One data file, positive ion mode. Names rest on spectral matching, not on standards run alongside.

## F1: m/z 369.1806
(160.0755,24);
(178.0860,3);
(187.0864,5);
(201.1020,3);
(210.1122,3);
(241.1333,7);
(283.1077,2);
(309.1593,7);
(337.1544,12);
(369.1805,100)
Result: Mitraphylline, C21H24N2O4, [M+H]+, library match (level 2). SMILES COC(=O)C1=COC(C)C2CN3CCC4(C(=O)Nc5ccccc54)C3CC12. RT 4.1 min.
Fragment ions: 369.1805: precursor; 337.1544: C20H21N2O3+ loss of CH4O; 309.1593: C19H21N2O2+ (*C1=COC(C)C2CN3CCC4(C(=O)Nc5ccccc54)C3CC12); 241.1333: C15H17N2O+; 210.1122: C11H16NO3+; 201.1020: C12H13N2O+; 187.0864: C11H11N2O+; 178.0860: C10H12NO2+; 160.0755: C10H10NO+

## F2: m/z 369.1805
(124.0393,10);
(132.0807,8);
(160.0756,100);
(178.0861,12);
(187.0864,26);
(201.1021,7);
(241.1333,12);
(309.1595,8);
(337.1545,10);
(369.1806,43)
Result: [M+H]+, C21H24N2O4, COC(=O)C1=COC(C)C2CN3CCC4(C(=O)Nc5ccccc54)C3CC12, Mitraphylline [level 2]. RT 4.0 min.
Fragment ions: 369.1806: precursor; 337.1545: C20H21N2O3+ loss of CH4O; 309.1595: C19H21N2O2+ (*C1=COC(C)C2CN3CCC4(C(=O)Nc5ccccc54)C3CC12); 241.1333: C15H17N2O+; 201.1021: C12H13N2O+; 187.0864: C11H11N2O+; 178.0861: C10H12NO2+; 160.0756: C10H10NO+; 132.0807: C9H10N+; 124.0393: C6H6NO2+

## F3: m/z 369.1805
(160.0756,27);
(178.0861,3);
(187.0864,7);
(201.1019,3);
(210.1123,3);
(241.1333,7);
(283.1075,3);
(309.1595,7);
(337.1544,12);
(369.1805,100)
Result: Level 2: Mitraphylline | C21H24N2O4 | [M+H]+ | COC(=O)C1=COC(C)C2CN3CCC4(C(=O)Nc5ccccc54)C3CC12. RT 3.9 min.
Fragment ions: 369.1805: precursor; 337.1544: C20H21N2O3+ loss of CH4O; 309.1595: C19H21N2O2+ (*C1=COC(C)C2CN3CCC4(C(=O)Nc5ccccc54)C3CC12); 241.1333: C15H17N2O+; 210.1123: C11H16NO3+; 201.1019: C12H13N2O+; 187.0864: C11H11N2O+; 178.0861: C10H12NO2+; 160.0756: C10H10NO+

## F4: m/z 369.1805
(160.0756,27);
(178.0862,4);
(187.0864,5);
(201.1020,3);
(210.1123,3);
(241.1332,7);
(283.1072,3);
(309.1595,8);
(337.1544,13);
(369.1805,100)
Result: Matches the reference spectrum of Mitraphylline. Formula C21H24N2O4, ion [M+H]+, structure COC(=O)C1=COC(C)C2CN3CCC4(C(=O)Nc5ccccc54)C3CC12. RT 4.0 min.
Fragment ions: 369.1805: precursor; 337.1544: C20H21N2O3+ loss of CH4O; 309.1595: C19H21N2O2+ (*C1=COC(C)C2CN3CCC4(C(=O)Nc5ccccc54)C3CC12); 241.1332: C15H17N2O+; 210.1123: C11H16NO3+; 201.1020: C12H13N2O+; 187.0864: C11H11N2O+; 178.0862: C10H12NO2+; 160.0756: C10H10NO+

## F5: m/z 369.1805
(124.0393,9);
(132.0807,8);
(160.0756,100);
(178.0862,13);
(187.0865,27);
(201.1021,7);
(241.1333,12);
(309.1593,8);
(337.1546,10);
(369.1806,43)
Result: Neutral formula C21H24N2O4 ([M+H]+); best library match Mitraphylline, SMILES COC(=O)C1=COC(C)C2CN3CCC4(C(=O)Nc5ccccc54)C3CC12. RT 3.9 min.
Fragment ions: 369.1806: precursor; 337.1546: C20H21N2O3+ loss of CH4O; 309.1593: C19H21N2O2+ (*C1=COC(C)C2CN3CCC4(C(=O)Nc5ccccc54)C3CC12); 241.1333: C15H17N2O+; 201.1021: C12H13N2O+; 187.0865: C11H11N2O+; 178.0862: C10H12NO2+; 160.0756: C10H10NO+; 132.0807: C9H10N+; 124.0393: C6H6NO2+

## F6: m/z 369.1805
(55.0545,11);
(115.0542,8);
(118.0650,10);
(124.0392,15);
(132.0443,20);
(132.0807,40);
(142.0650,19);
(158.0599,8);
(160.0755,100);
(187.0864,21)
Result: C21H24N2O4, seen as [M+H]+. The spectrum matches Mitraphylline, COC(=O)C1=COC(C)C2CN3CCC4(C(=O)Nc5ccccc54)C3CC12 (MSI level 2). RT 3.9 min.
Fragment ions: 187.0864: C11H11N2O+; 160.0755: C10H10NO+; 158.0599: C10H8NO+; 142.0650: C10H8N+; 132.0807: C9H10N+; 132.0443: C8H6NO+; 124.0392: C6H6NO2+; 118.0650: C8H8N+; 115.0542: C9H7+; 55.0545: C4H7+

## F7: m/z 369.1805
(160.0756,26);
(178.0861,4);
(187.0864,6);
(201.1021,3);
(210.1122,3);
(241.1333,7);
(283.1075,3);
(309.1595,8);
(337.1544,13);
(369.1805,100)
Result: [M+H]+, C21H24N2O4, COC(=O)C1=COC(C)C2CN3CCC4(C(=O)Nc5ccccc54)C3CC12, Mitraphylline [level 2]. RT 3.9 min.
Fragment ions: 369.1805: precursor; 337.1544: C20H21N2O3+ loss of CH4O; 309.1595: C19H21N2O2+ (*C1=COC(C)C2CN3CCC4(C(=O)Nc5ccccc54)C3CC12); 241.1333: C15H17N2O+; 210.1122: C11H16NO3+; 201.1021: C12H13N2O+; 187.0864: C11H11N2O+; 178.0861: C10H12NO2+; 160.0756: C10H10NO+

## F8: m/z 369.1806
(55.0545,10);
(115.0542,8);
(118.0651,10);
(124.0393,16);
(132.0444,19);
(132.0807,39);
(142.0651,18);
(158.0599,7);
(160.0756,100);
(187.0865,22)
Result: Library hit: Mitraphylline; C21H24N2O4; [M+H]+; COC(=O)C1=COC(C)C2CN3CCC4(C(=O)Nc5ccccc54)C3CC12. RT 4.1 min.
Fragment ions: 187.0865: C11H11N2O+; 160.0756: C10H10NO+; 158.0599: C10H8NO+; 142.0651: C10H8N+; 132.0807: C9H10N+; 132.0444: C8H6NO+; 124.0393: C6H6NO2+; 118.0651: C8H8N+; 115.0542: C9H7+; 55.0545: C4H7+

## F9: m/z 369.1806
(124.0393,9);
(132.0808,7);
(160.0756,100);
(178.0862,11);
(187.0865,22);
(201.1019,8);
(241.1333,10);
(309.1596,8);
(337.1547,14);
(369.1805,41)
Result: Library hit: Mitraphylline; C21H24N2O4; [M+H]+; O(C)C(=O)C1=COC(C)C2CN3CCC4(C(=O)Nc5ccccc54)C3CC12. RT 4.2 min.
Fragment ions: 369.1805: precursor; 337.1547: C20H21N2O3+ loss of CH4O; 309.1596: C19H21N2O2+ (*C1=COC(C)C2CN3CCC4(C(=O)Nc5ccccc54)C3CC12); 241.1333: C15H17N2O+; 201.1019: C12H13N2O+; 187.0865: C11H11N2O+; 178.0862: C10H12NO2+; 160.0756: C10H10NO+; 132.0808: C9H10N+; 124.0393: C6H6NO2+

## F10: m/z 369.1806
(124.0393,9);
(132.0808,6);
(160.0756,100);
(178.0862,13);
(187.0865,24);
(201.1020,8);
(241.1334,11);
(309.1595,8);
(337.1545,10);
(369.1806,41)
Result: C21H24N2O4, seen as [M+H]+. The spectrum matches Mitraphylline, c1cccc2c1NC(=O)C21CCN2CC3C(C)OC=C(C(=O)OC)C3CC21 (MSI level 2). RT 4.1 min.
Fragment ions: 369.1806: precursor; 337.1545: C20H21N2O3+ loss of CH4O; 309.1595: C19H21N2O2+ (*C1=COC(C)C2CN3CCC4(C(=O)Nc5ccccc54)C3CC12); 241.1334: C15H17N2O+; 201.1020: C12H13N2O+; 187.0865: C11H11N2O+; 178.0862: C10H12NO2+; 160.0756: C10H10NO+; 132.0808: C9H10N+; 124.0393: C6H6NO2+

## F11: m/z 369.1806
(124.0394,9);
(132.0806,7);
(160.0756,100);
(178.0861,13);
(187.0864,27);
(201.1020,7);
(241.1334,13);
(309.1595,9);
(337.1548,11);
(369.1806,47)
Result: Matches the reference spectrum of Mitraphylline. Formula C21H24N2O4, ion [M+H]+, structure COC(=O)C1=COC(C)C2CN3CCC4(C(=O)Nc5ccccc54)C3CC12. RT 4.2 min.
Fragment ions: 369.1806: precursor; 337.1548: C20H21N2O3+ loss of CH4O; 309.1595: C19H21N2O2+ (*C1=COC(C)C2CN3CCC4(C(=O)Nc5ccccc54)C3CC12); 241.1334: C15H17N2O+; 201.1020: C12H13N2O+; 187.0864: C11H11N2O+; 178.0861: C10H12NO2+; 160.0756: C10H10NO+; 132.0806: C9H10N+; 124.0394: C6H6NO2+

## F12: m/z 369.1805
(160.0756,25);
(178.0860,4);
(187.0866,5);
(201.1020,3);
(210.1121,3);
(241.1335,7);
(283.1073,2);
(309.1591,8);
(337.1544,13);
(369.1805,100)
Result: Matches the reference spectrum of Mitraphylline. Formula C21H24N2O4, ion [M+H]+, structure COC(=O)C1=COC(C)C2CN3CCC4(C(=O)Nc5ccccc54)C3CC12. RT 4.1 min.
Fragment ions: 369.1805: precursor; 337.1544: C20H21N2O3+ loss of CH4O; 309.1591: C19H21N2O2+ (*C1=COC(C)C2CN3CCC4(C(=O)Nc5ccccc54)C3CC12); 241.1335: C15H17N2O+; 210.1121: C11H16NO3+; 201.1020: C12H13N2O+; 187.0866: C11H11N2O+; 178.0860: C10H12NO2+; 160.0756: C10H10NO+

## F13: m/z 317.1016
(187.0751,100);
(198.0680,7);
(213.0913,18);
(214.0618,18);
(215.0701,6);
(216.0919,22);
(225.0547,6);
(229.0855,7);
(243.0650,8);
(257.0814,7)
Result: Ion C17H17O6+, likely [M+H]+ of C17H16O6; structure open. RT 3.9 min.
Fragment ions: 257.0814: C15H13O4+ loss of C2H4O2; 243.0650: C14H11O4+ loss of C3H6O2; 229.0855: C14H13O3+ loss of C3H4O3; 225.0547: C14H9O3+ loss of C3H8O3; 215.0701: C13H11O3+; 214.0618: C13H10O3+•; 213.0913: C14H13O2+; 187.0751: C12H11O2+

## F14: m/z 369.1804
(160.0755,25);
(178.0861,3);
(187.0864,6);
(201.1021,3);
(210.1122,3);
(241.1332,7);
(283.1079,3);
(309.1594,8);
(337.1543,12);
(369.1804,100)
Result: [M+H]+ of Mitraphylline (C21H24N2O4); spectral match. C1(=O)Nc2ccccc2C12CCN1CC3C(C)OC=C(C(=O)OC)C3CC12. RT 4.0 min.
Fragment ions: 369.1804: precursor; 337.1543: C20H21N2O3+ loss of CH4O; 309.1594: C19H21N2O2+ (*C1=COC(C)C2CN3CCC4(C(=O)Nc5ccccc54)C3CC12); 241.1332: C15H17N2O+; 210.1122: C11H16NO3+; 201.1021: C12H13N2O+; 187.0864: C11H11N2O+; 178.0861: C10H12NO2+; 160.0755: C10H10NO+

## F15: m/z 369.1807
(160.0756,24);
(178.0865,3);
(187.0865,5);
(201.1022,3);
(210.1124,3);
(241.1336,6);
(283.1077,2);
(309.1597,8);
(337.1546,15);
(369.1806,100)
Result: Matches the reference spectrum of Mitraphylline. Formula C21H24N2O4, ion [M+H]+, structure COC(=O)C1=COC(C)C2CN3CCC4(C(=O)Nc5ccccc54)C3CC12. RT 4.2 min.
Fragment ions: 369.1806: precursor; 337.1546: C20H21N2O3+ loss of CH4O; 309.1597: C19H21N2O2+ (*C1=COC(C)C2CN3CCC4(C(=O)Nc5ccccc54)C3CC12); 241.1336: C15H17N2O+; 210.1124: C11H16NO3+; 201.1022: C12H13N2O+; 187.0865: C11H11N2O+; 178.0865: C10H12NO2+; 160.0756: C10H10NO+

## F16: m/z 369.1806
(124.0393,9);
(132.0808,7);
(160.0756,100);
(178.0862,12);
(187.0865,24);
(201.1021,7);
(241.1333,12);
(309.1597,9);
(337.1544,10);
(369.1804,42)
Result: [M+H]+ of Mitraphylline (C21H24N2O4); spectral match. COC(=O)C1=COC(C)C2CN3CCC4(C(=O)Nc5ccccc54)C3CC12. RT 4.1 min.
Fragment ions: 369.1804: precursor; 337.1544: C20H21N2O3+ loss of CH4O; 309.1597: C19H21N2O2+ (*C1=COC(C)C2CN3CCC4(C(=O)Nc5ccccc54)C3CC12); 241.1333: C15H17N2O+; 201.1021: C12H13N2O+; 187.0865: C11H11N2O+; 178.0862: C10H12NO2+; 160.0756: C10H10NO+; 132.0808: C9H10N+; 124.0393: C6H6NO2+

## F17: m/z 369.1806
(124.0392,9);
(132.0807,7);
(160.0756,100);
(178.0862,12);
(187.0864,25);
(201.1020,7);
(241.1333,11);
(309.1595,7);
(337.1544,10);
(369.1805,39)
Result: C21H24N2O4, seen as [M+H]+. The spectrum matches Mitraphylline, COC(=O)C1=COC(C)C2CN3CCC4(C(=O)Nc5ccccc54)C3CC12 (MSI level 2). RT 4.1 min.
Fragment ions: 369.1805: precursor; 337.1544: C20H21N2O3+ loss of CH4O; 309.1595: C19H21N2O2+ (*C1=COC(C)C2CN3CCC4(C(=O)Nc5ccccc54)C3CC12); 241.1333: C15H17N2O+; 201.1020: C12H13N2O+; 187.0864: C11H11N2O+; 178.0862: C10H12NO2+; 160.0756: C10H10NO+; 132.0807: C9H10N+; 124.0392: C6H6NO2+

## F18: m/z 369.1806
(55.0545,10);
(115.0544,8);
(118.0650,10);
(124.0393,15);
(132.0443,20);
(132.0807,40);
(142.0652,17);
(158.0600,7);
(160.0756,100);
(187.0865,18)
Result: C21H24N2O4, seen as [M+H]+. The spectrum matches Mitraphylline, C12(CCN3CC4C(C)OC=C(C(=O)OC)C4CC31)C(=O)Nc1ccccc12 (MSI level 2). RT 4.1 min.
Fragment ions: 187.0865: C11H11N2O+; 160.0756: C10H10NO+; 158.0600: C10H8NO+; 142.0652: C10H8N+; 132.0807: C9H10N+; 132.0443: C8H6NO+; 124.0393: C6H6NO2+; 118.0650: C8H8N+; 115.0544: C9H7+; 55.0545: C4H7+

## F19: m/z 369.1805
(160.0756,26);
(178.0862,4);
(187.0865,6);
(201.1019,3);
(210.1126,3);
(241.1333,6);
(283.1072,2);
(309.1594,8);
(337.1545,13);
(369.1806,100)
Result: Neutral formula C21H24N2O4 ([M+H]+); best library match Mitraphylline, SMILES COC(=O)C1=COC(C)C2CN3CCC4(C(=O)Nc5ccccc54)C3CC12. RT 4.1 min.
Fragment ions: 369.1806: precursor; 337.1545: C20H21N2O3+ loss of CH4O; 309.1594: C19H21N2O2+ (*C1=COC(C)C2CN3CCC4(C(=O)Nc5ccccc54)C3CC12); 241.1333: C15H17N2O+; 210.1126: C11H16NO3+; 201.1019: C12H13N2O+; 187.0865: C11H11N2O+; 178.0862: C10H12NO2+; 160.0756: C10H10NO+

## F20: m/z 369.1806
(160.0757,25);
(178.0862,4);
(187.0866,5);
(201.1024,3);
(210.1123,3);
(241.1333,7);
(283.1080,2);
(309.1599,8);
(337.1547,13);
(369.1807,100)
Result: Neutral formula C21H24N2O4 ([M+H]+); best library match Mitraphylline, SMILES COC(=O)C1=COC(C)C2CN3CCC4(C(=O)Nc5ccccc54)C3CC12. RT 4.2 min.
Fragment ions: 369.1807: precursor; 337.1547: C20H21N2O3+ loss of CH4O; 309.1599: C19H21N2O2+ (*C1=COC(C)C2CN3CCC4(C(=O)Nc5ccccc54)C3CC12); 241.1333: C15H17N2O+; 210.1123: C11H16NO3+; 201.1024: C12H13N2O+; 187.0866: C11H11N2O+; 178.0862: C10H12NO2+; 160.0757: C10H10NO+

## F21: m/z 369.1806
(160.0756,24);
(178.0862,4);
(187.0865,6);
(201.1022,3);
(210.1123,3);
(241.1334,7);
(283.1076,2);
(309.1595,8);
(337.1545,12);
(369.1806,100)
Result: C21H24N2O4, seen as [M+H]+. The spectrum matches Mitraphylline, COC(=O)C1=COC(C)C2CN3CCC4(C(=O)Nc5ccccc54)C3CC12 (MSI level 2). RT 4.1 min.
Fragment ions: 369.1806: precursor; 337.1545: C20H21N2O3+ loss of CH4O; 309.1595: C19H21N2O2+ (*C1=COC(C)C2CN3CCC4(C(=O)Nc5ccccc54)C3CC12); 241.1334: C15H17N2O+; 210.1123: C11H16NO3+; 201.1022: C12H13N2O+; 187.0865: C11H11N2O+; 178.0862: C10H12NO2+; 160.0756: C10H10NO+

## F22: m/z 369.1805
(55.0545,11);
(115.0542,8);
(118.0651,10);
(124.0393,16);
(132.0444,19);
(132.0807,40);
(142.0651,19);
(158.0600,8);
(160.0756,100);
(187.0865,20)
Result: Neutral formula C21H24N2O4 ([M+H]+); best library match Mitraphylline, SMILES COC(=O)C1=COC(C)C2CN3CCC4(C(=O)Nc5ccccc54)C3CC12. RT 3.9 min.
Fragment ions: 187.0865: C11H11N2O+; 160.0756: C10H10NO+; 158.0600: C10H8NO+; 142.0651: C10H8N+; 132.0807: C9H10N+; 132.0444: C8H6NO+; 124.0393: C6H6NO2+; 118.0651: C8H8N+; 115.0542: C9H7+; 55.0545: C4H7+

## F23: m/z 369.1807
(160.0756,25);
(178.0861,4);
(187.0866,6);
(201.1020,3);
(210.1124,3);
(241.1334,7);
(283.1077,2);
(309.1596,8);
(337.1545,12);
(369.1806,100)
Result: Putatively Mitraphylline (C21H24N2O4, [M+H]+): COC(=O)C1=COC(C)C2CN3CCC4(C(=O)Nc5ccccc54)C3CC12. RT 4.1 min.
Fragment ions: 369.1806: precursor; 337.1545: C20H21N2O3+ loss of CH4O; 309.1596: C19H21N2O2+ (*C1=COC(C)C2CN3CCC4(C(=O)Nc5ccccc54)C3CC12); 241.1334: C15H17N2O+; 210.1124: C11H16NO3+; 201.1020: C12H13N2O+; 187.0866: C11H11N2O+; 178.0861: C10H12NO2+; 160.0756: C10H10NO+

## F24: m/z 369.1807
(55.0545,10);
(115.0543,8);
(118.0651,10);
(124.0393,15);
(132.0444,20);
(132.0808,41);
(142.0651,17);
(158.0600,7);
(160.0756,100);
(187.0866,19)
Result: Mitraphylline, C21H24N2O4, [M+H]+, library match (level 2). SMILES COC(=O)C1=COC(C)C2CN3CCC4(C(=O)Nc5ccccc54)C3CC12. RT 4.1 min.
Fragment ions: 187.0866: C11H11N2O+; 160.0756: C10H10NO+; 158.0600: C10H8NO+; 142.0651: C10H8N+; 132.0808: C9H10N+; 132.0444: C8H6NO+; 124.0393: C6H6NO2+; 118.0651: C8H8N+; 115.0543: C9H7+; 55.0545: C4H7+

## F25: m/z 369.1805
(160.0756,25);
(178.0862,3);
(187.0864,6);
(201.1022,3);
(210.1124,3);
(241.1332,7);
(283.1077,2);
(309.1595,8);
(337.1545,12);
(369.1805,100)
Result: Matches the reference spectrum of Mitraphylline. Formula C21H24N2O4, ion [M+H]+, structure COC(=O)C1=COC(C)C2CN3CCC4(C(=O)Nc5ccccc54)C3CC12. RT 4.0 min.
Fragment ions: 369.1805: precursor; 337.1545: C20H21N2O3+ loss of CH4O; 309.1595: C19H21N2O2+ (*C1=COC(C)C2CN3CCC4(C(=O)Nc5ccccc54)C3CC12); 241.1332: C15H17N2O+; 210.1124: C11H16NO3+; 201.1022: C12H13N2O+; 187.0864: C11H11N2O+; 178.0862: C10H12NO2+; 160.0756: C10H10NO+

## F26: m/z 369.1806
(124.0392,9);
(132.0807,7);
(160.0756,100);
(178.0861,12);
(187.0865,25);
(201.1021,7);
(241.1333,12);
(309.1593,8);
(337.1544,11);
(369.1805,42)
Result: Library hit: Mitraphylline; C21H24N2O4; [M+H]+; C1CC2(C(=O)Nc3ccccc32)C2CC3C(C(=O)OC)=COC(C)C3CN12. RT 4.1 min.
Fragment ions: 369.1805: precursor; 337.1544: C20H21N2O3+ loss of CH4O; 309.1593: C19H21N2O2+ (*C1=COC(C)C2CN3CCC4(C(=O)Nc5ccccc54)C3CC12); 241.1333: C15H17N2O+; 201.1021: C12H13N2O+; 187.0865: C11H11N2O+; 178.0861: C10H12NO2+; 160.0756: C10H10NO+; 132.0807: C9H10N+; 124.0392: C6H6NO2+

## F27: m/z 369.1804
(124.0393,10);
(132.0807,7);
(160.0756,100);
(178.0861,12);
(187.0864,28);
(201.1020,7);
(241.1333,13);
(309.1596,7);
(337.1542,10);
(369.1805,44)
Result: Putatively Mitraphylline (C21H24N2O4, [M+H]+): COC(=O)C1=COC(C)C2CN3CCC4(C(=O)Nc5ccccc54)C3CC12. RT 4.0 min.
Fragment ions: 369.1805: precursor; 337.1542: C20H21N2O3+ loss of CH4O; 309.1596: C19H21N2O2+ (*C1=COC(C)C2CN3CCC4(C(=O)Nc5ccccc54)C3CC12); 241.1333: C15H17N2O+; 201.1020: C12H13N2O+; 187.0864: C11H11N2O+; 178.0861: C10H12NO2+; 160.0756: C10H10NO+; 132.0807: C9H10N+; 124.0393: C6H6NO2+

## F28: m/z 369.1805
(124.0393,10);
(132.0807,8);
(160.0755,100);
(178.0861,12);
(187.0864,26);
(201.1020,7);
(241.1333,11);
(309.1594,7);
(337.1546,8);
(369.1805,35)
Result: Level 2: Mitraphylline | C21H24N2O4 | [M+H]+ | COC(=O)C1=COC(C)C2CN3CCC4(C(=O)Nc5ccccc54)C3CC12. RT 3.9 min.
Fragment ions: 369.1805: precursor; 337.1546: C20H21N2O3+ loss of CH4O; 309.1594: C19H21N2O2+ (*C1=COC(C)C2CN3CCC4(C(=O)Nc5ccccc54)C3CC12); 241.1333: C15H17N2O+; 201.1020: C12H13N2O+; 187.0864: C11H11N2O+; 178.0861: C10H12NO2+; 160.0755: C10H10NO+; 132.0807: C9H10N+; 124.0393: C6H6NO2+

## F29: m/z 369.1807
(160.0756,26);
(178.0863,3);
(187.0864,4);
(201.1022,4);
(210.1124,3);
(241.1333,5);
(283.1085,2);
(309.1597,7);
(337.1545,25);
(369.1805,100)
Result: [M+H]+, C21H24N2O4, COC(=O)C1=COC(C)C2CN3CCC4(C(=O)Nc5ccccc54)C3CC12, Mitraphylline [level 2]. RT 4.2 min.
Fragment ions: 369.1805: precursor; 337.1545: C20H21N2O3+ loss of CH4O; 309.1597: C19H21N2O2+ (*C1=COC(C)C2CN3CCC4(C(=O)Nc5ccccc54)C3CC12); 241.1333: C15H17N2O+; 210.1124: C11H16NO3+; 201.1022: C12H13N2O+; 187.0864: C11H11N2O+; 178.0863: C10H12NO2+; 160.0756: C10H10NO+

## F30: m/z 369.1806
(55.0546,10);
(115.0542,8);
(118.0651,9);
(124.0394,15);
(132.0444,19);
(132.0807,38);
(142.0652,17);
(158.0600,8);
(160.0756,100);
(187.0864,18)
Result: [M+H]+ of Mitraphylline (C21H24N2O4); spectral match. COC(=O)C1=COC(C)C2CN3CCC4(C(=O)Nc5ccccc54)C3CC12. RT 4.2 min.
Fragment ions: 187.0864: C11H11N2O+; 160.0756: C10H10NO+; 158.0600: C10H8NO+; 142.0652: C10H8N+; 132.0807: C9H10N+; 132.0444: C8H6NO+; 124.0394: C6H6NO2+; 118.0651: C8H8N+; 115.0542: C9H7+; 55.0546: C4H7+

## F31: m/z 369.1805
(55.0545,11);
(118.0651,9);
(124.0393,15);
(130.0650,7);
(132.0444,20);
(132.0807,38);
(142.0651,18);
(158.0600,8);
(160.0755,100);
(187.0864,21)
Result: Level 2: Mitraphylline | C21H24N2O4 | [M+H]+ | C(=O)(OC)C1=COC(C)C2CN3CCC4(C(=O)Nc5ccccc54)C3CC12. RT 4.0 min.
Fragment ions: 187.0864: C11H11N2O+; 160.0755: C10H10NO+; 158.0600: C10H8NO+; 142.0651: C10H8N+; 132.0807: C9H10N+; 132.0444: C8H6NO+; 130.0650: C9H8N+; 124.0393: C6H6NO2+; 118.0651: C8H8N+; 55.0545: C4H7+

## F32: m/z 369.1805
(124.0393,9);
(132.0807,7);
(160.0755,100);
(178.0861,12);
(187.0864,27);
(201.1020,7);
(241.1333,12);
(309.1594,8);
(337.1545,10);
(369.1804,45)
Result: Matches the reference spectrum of Mitraphylline. Formula C21H24N2O4, ion [M+H]+, structure COC(=O)C1=COC(C)C2CN3CCC4(C(=O)Nc5ccccc54)C3CC12. RT 4.0 min.
Fragment ions: 369.1804: precursor; 337.1545: C20H21N2O3+ loss of CH4O; 309.1594: C19H21N2O2+ (*C1=COC(C)C2CN3CCC4(C(=O)Nc5ccccc54)C3CC12); 241.1333: C15H17N2O+; 201.1020: C12H13N2O+; 187.0864: C11H11N2O+; 178.0861: C10H12NO2+; 160.0755: C10H10NO+; 132.0807: C9H10N+; 124.0393: C6H6NO2+

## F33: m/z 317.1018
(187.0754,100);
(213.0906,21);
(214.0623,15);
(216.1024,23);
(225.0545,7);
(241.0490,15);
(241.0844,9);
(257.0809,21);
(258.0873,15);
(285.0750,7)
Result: Ion C17H17O6+, likely [M+H]+ of C17H16O6; structure open. RT 3.9 min.
Fragment ions: 285.0750: C16H13O5+ loss of CH4O; 257.0809: C15H13O4+ loss of C2H4O2; 241.0490: C14H9O4+ loss of C3H8O2; 225.0545: C14H9O3+ loss of C3H8O3; 214.0623: C13H10O3+•; 213.0906: C14H13O2+; 187.0754: C12H11O2+

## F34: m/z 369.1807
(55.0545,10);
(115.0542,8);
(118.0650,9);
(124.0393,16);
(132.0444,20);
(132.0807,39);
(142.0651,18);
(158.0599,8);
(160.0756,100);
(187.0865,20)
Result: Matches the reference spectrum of Mitraphylline. Formula C21H24N2O4, ion [M+H]+, structure COC(=O)C1=COC(C)C2CN3CCC4(C(=O)Nc5ccccc54)C3CC12. RT 4.1 min.
Fragment ions: 187.0865: C11H11N2O+; 160.0756: C10H10NO+; 158.0599: C10H8NO+; 142.0651: C10H8N+; 132.0807: C9H10N+; 132.0444: C8H6NO+; 124.0393: C6H6NO2+; 118.0650: C8H8N+; 115.0542: C9H7+; 55.0545: C4H7+

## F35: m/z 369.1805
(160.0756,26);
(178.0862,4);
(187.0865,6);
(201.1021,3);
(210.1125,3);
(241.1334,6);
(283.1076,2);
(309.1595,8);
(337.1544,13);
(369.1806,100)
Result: [M+H]+, C21H24N2O4, COC(=O)C1=COC(C)C2CN3CCC4(C(=O)Nc5ccccc54)C3CC12, Mitraphylline [level 2]. RT 4.0 min.
Fragment ions: 369.1806: precursor; 337.1544: C20H21N2O3+ loss of CH4O; 309.1595: C19H21N2O2+ (*C1=COC(C)C2CN3CCC4(C(=O)Nc5ccccc54)C3CC12); 241.1334: C15H17N2O+; 210.1125: C11H16NO3+; 201.1021: C12H13N2O+; 187.0865: C11H11N2O+; 178.0862: C10H12NO2+; 160.0756: C10H10NO+

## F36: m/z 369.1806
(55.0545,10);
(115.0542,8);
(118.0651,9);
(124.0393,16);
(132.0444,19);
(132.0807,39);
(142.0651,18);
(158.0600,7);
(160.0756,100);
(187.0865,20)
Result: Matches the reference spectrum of Mitraphylline. Formula C21H24N2O4, ion [M+H]+, structure COC(=O)C1=COC(C)C2CN3CCC4(C(=O)Nc5ccccc54)C3CC12. RT 4.0 min.
Fragment ions: 187.0865: C11H11N2O+; 160.0756: C10H10NO+; 158.0600: C10H8NO+; 142.0651: C10H8N+; 132.0807: C9H10N+; 132.0444: C8H6NO+; 124.0393: C6H6NO2+; 118.0651: C8H8N+; 115.0542: C9H7+; 55.0545: C4H7+

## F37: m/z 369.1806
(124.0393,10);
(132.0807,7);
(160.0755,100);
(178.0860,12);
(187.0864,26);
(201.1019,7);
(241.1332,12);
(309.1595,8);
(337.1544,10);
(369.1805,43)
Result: [M+H]+, C21H24N2O4, COC(=O)C1=COC(C)C2CN3CCC4(C(=O)Nc5ccccc54)C3CC12, Mitraphylline [level 2]. RT 4.0 min.
Fragment ions: 369.1805: precursor; 337.1544: C20H21N2O3+ loss of CH4O; 309.1595: C19H21N2O2+ (*C1=COC(C)C2CN3CCC4(C(=O)Nc5ccccc54)C3CC12); 241.1332: C15H17N2O+; 201.1019: C12H13N2O+; 187.0864: C11H11N2O+; 178.0860: C10H12NO2+; 160.0755: C10H10NO+; 132.0807: C9H10N+; 124.0393: C6H6NO2+

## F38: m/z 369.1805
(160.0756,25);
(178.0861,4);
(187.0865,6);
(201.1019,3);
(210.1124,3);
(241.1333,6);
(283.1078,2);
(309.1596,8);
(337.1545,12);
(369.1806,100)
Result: Mitraphylline, C21H24N2O4, [M+H]+, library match (level 2). SMILES COC(=O)C1=COC(C)C2CN3CCC4(C(=O)Nc5ccccc54)C3CC12. RT 4.0 min.
Fragment ions: 369.1806: precursor; 337.1545: C20H21N2O3+ loss of CH4O; 309.1596: C19H21N2O2+ (*C1=COC(C)C2CN3CCC4(C(=O)Nc5ccccc54)C3CC12); 241.1333: C15H17N2O+; 210.1124: C11H16NO3+; 201.1019: C12H13N2O+; 187.0865: C11H11N2O+; 178.0861: C10H12NO2+; 160.0756: C10H10NO+

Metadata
Preparation in this study: LC-accurate mass MS/MS in positive ESI mode with a PFP column; mixtures of compound standards.
Run details: run type: standard; material: mixture of reference compounds (metabolites and exposome chemicals); method: positive ESI, PFP column
Study: 2022 CASMI Contest - Raw Data
MassIVE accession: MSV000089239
